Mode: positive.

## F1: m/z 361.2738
361.274/999 = C23H37O3+ (precursor)
119.086/326 = C9H11+
129.055/315 = C6H9O3+
95.086/295 = C7H11+
93.070/268 = C7H9+
91.054/264 = C7H7+
133.101/260 = C10H13+
105.070/242 = C8H9+
269.226/242 = C20H29+ (loss of C3H8O3)
121.101/239 = C9H13+
What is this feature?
Composition C23H37O3+; not identified further. (p = 1.00). RT = 62.3 min

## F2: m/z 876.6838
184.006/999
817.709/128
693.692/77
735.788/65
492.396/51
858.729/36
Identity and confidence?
No confident match or formula. RT = 62.6 min

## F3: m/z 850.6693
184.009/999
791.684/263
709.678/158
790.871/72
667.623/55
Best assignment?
No confident match or formula. RT = 62.6 min

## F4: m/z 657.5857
313.253/999 = C22H33O+
657.581/521 = C43H77O4+ (precursor)
387.290/272 = C25H39O3+
201.164/237 = C15H21+
295.242/218 = C22H31+
215.179/200 = C16H23+
331.263/111 = C22H35O2+
187.148/90 = C14H19+
159.117/87 = C12H15+
173.132/82 = C13H17+
Best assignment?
Composition C43H77O4+; not identified further. Class: Glycerolipids. (p = 1.00). RT = 62.8 min

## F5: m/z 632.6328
266.284/999 = C18H36N+
614.622/414 = C42H80NO+ (loss of H2O)
284.295/140 = C18H38NO+
265.271/125
264.268/107 = C18H34N+
97.101/45
95.085/44
366.372/42
632.629/40 = C42H82NO2+ (precursor)
109.101/33
Best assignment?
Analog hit: Cer 42:2;O2 | [M+H-H2O]+ | delta +2.0157 | +H2. 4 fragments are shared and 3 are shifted. Ion formula C42H82NO2+. Most simply two more hydrogens (a reduced form), position undetermined. The scaffold is a hypothesis. RT = 63.0 min

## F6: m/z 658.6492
292.300/999 = C20H38N+
264.268/733 = C18H34N+
310.310/168 = C20H40NO+
282.279/127 = C18H36NO+
280.300/126 = C19H38N+
252.268/85 = C17H34N+
Identity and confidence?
Cer 44:2;O2, C44H85NO3, [M+H-H2O]+; ceramide by its class-specific fragments. RT = 64.5 min

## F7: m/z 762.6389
184.074/999 = C5H15NO4P+
510.512/369
744.097/269
639.700/201
580.319/200
664.472/199
617.830/167
505.478/160
475.416/112
184.954/65
Annotation?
Lipid: PC O-35:0 (C43H88NO7P, [M+H]+). Sum composition; the individual chains are not resolved. RT = 64.6 min

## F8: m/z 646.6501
628.691/999
264.268/450 = C18H34N+
278.273/209
616.702/164
646.646/73 = C43H84NO2+ (precursor)
282.227/40
441.344/37
382.442/36
Annotation?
Fragments are those of a ceramide. Mass fits Cer 18:1;O2/25:0, C43H85NO3, as [M+H-H2O]+. RT = 65.5 min

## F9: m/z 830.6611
184.073/999 = C5H15NO4P+
689.642/296 = C45H85O4+
185.077/175
186.077/57
Which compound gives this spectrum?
Composition C47H93NO8P+; not identified further. (p = 0.97). RT = 65.6 min

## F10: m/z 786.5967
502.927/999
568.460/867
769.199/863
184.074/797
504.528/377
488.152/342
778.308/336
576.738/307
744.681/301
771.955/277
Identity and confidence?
phosphatidylcholine; PC 36:2; C44H84NO8P; [M+H]+. Only the total of carbons and double bonds is known. RT = 67.8 min

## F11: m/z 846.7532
576.506/999
548.474/819
547.471/498 = C35H63O4+
575.501/494 = C37H67O4+
95.086/287 = C7H11+
550.490/229
121.101/220 = C9H13+
184.073/214
109.101/199 = C8H13+
135.117/197 = C10H15+
Annotation?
Lipid: TG 50:3 (C53H96O6, [M+NH4]+). RT = 69.0 min

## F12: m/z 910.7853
184.073/999
589.518/459 = C38H69O4+
95.086/282 = C7H11+
109.101/197 = C8H13+
121.101/186 = C9H13+
339.289/185 = C21H39O3+
203.179/182 = C15H23+
563.502/170 = C36H67O4+
135.117/168 = C10H15+
133.101/142 = C10H13+
Annotation?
Lipid: TG 55:6 (C58H100O6, [M+NH4]+). RT = 69.5 min

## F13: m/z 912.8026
184.073/999 = C9H12O4+•
95.086/405 = C7H11+
91.054/277 = C7H7+
119.085/269 = C9H11+
109.101/248 = C8H13+
121.101/221 = C9H13+
133.101/219 = C10H13+
105.070/204 = C8H9+
203.179/200 = C15H23+
93.070/184 = C7H9+
What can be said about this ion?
Level 4: C58H102O6 | [M+NH4]+. RT = 70.3 min

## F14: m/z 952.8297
653.549/999 = C43H73O4+
95.086/753 = C7H11+
121.101/553 = C9H13+
109.101/529 = C8H13+
655.565/518 = C43H75O4+
603.534/472 = C39H71O4+
627.534/458 = C41H71O4+
629.550/420 = C41H73O4+
135.117/369 = C10H15+
123.117/345 = C9H15+
What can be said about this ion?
Lipid: TG 58:6 (C61H106O6, [M+NH4]+). Sum composition; the individual chains are not resolved. RT = 70.4 min

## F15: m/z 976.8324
631.565/999 = C41H75O4+
95.086/548 = C7H11+
121.101/365 = C9H13+
109.101/351 = C8H13+
119.086/338 = C9H11+
91.054/330 = C7H7+
135.117/306 = C10H15+
203.179/286 = C15H23+
655.565/285 = C43H75O4+
105.070/283 = C8H9+
Annotation?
triacylglycerol; TG 60:8; C63H106O6; [M+NH4]+. RT = 70.5 min

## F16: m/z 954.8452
655.565/999 = C43H75O4+
657.580/701 = C43H77O4+
629.550/641 = C41H73O4+
95.086/637 = C7H11+
627.534/481 = C41H71O4+
109.101/433 = C8H13+
121.101/387 = C9H13+
601.519/366 = C39H69O4+
135.117/336 = C10H15+
123.117/259 = C9H15+
Annotation?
Lipid: TG 58:5 (C61H108O6, [M+NH4]+). RT = 70.9 min

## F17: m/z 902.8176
603.594/999
885.816/568 = C57H107NO5+•
601.570/472
605.605/337
629.604/294 = C39H81O5+
577.572/287
575.588/91
579.669/67
867.832/59
631.548/47
What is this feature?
Composition C57H108NO6+; not identified further. (p = 0.96). RT = 71.0 min

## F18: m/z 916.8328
617.549/999 = C40H73O4+
603.534/521 = C39H71O4+
265.252/194 = C18H33O+
95.086/174 = C7H11+
589.518/131 = C38H69O4+
109.101/124 = C8H13+
135.117/120 = C10H15+
121.101/109 = C9H13+
97.101/95 = C7H13+
631.565/86 = C41H75O4+
Annotation?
triacylglycerol; TG 55:3; C58H106O6; [M+NH4]+. RT = 71.0 min

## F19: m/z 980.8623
95.086/999 = C7H11+
109.101/680 = C8H13+
121.101/630 = C9H13+
135.117/507 = C10H15+
93.070/455 = C7H9+
97.101/361 = C7H13+
107.086/335 = C8H11+
91.054/326 = C7H7+
133.101/303 = C10H13+
105.070/292 = C8H9+
Which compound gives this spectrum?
C63H114NO6+; most likely C63H110O6 as [M+NH4]+. No structure assigned. Class: Glycerolipids. (p = 0.96). RT = 71.2 min

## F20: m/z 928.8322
627.533/999 = C41H71O4+
629.550/722 = C41H73O4+
95.086/689 = C7H11+
579.534/678 = C37H71O4+
605.550/673 = C39H73O4+
655.565/658 = C43H75O4+
109.101/464 = C8H13+
121.101/372 = C9H13+
341.304/282 = C21H41O3+
135.117/278 = C10H15+
Identity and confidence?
Level 3: TG 56:4 | C59H106O6 | [M+NH4]+. RT = 71.2 min

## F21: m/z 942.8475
643.564/999 = C42H75O4+
95.086/585 = C7H11+
629.550/517 = C41H73O4+
645.581/508 = C42H77O4+
617.549/376 = C40H73O4+
109.101/369 = C8H13+
121.101/320 = C9H13+
615.535/316 = C40H71O4+
135.117/272 = C10H15+
123.117/235 = C9H15+
What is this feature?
[M+NH4]+ of TG 57:4, C60H108O6 (rule-based lipid annotation). RT = 71.3 min

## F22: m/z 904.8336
605.550/999 = C39H73O4+
603.534/638 = C39H71O4+
631.566/325 = C41H75O4+
577.519/320 = C37H69O4+
95.086/234 = C7H11+
109.101/197 = C8H13+
265.252/170 = C18H33O+
97.101/124 = C7H13+
607.565/115 = C39H75O4+
123.117/104 = C9H15+
Identity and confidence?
Lipid: TG 54:2 (C57H106O6, [M+NH4]+). Only the total of carbons and double bonds is known. RT = 71.6 min

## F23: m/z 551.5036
551.502/999 = C35H67O4+ (precursor)
95.086/902 = C7H11+
109.101/609 = C8H13+
123.117/362 = C9H15+
239.237/334 = C16H31O+
97.101/264 = C7H13+
137.132/138 = C10H17+
495.267/116
439.203/95
111.117/85 = C8H15+
What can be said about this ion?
Composition C35H67O4+; not identified further. (p = 1.00). RT = 71.9 min

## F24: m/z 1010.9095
713.644/999 = C47H85O4+
711.628/908 = C47H83O4+
95.086/748 = C7H11+
109.101/544 = C8H13+
601.519/497 = C39H69O4+
121.101/474 = C9H13+
627.534/446 = C41H71O4+
687.627/443 = C45H83O4+
123.117/388 = C9H15+
599.502/384 = C39H67O4+
What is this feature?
Lipid: TG 62:5 (C65H116O6, [M+NH4]+). RT = 72.3 min

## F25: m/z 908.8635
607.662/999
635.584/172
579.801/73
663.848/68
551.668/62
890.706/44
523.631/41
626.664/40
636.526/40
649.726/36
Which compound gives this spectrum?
Composition C57H114NO6+; not identified further. (p = 0.97). RT = 72.7 min

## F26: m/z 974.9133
676.631/999
702.647/692
95.086/596 = C7H11+
109.101/465 = C8H13+
578.523/450
675.627/362 = C44H83O4+
592.537/347
577.518/313 = C37H69O4+
97.101/284 = C7H13+
135.117/230 = C10H15+
What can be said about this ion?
Lipid: TG 59:2 (C62H116O6, [M+NH4]+). RT = 73.0 min

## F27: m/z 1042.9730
743.690/999 = C49H91O4+
631.565/774 = C41H75O4+
715.659/519 = C47H87O4+
603.531/335 = C39H71O4+
95.086/323 = C7H11+
659.593/282
109.101/265 = C8H13+
97.101/241 = C7H13+
265.252/206 = C18H33O+
687.625/185 = C45H83O4+
What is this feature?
C67H128NO6+; most likely C67H124O6 as [M+NH4]+. No structure assigned. Class: Glycerolipids. (p = 0.97). RT = 73.7 min

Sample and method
Organism: Homo sapiens
Acquired on: LTQ Orbitrap Velos
Strain: Calu-3
Time: 7 h
Method: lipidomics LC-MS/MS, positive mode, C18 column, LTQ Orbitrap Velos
Material: cultured lung cells, lipid extract
Treatment: mock infection
Extract: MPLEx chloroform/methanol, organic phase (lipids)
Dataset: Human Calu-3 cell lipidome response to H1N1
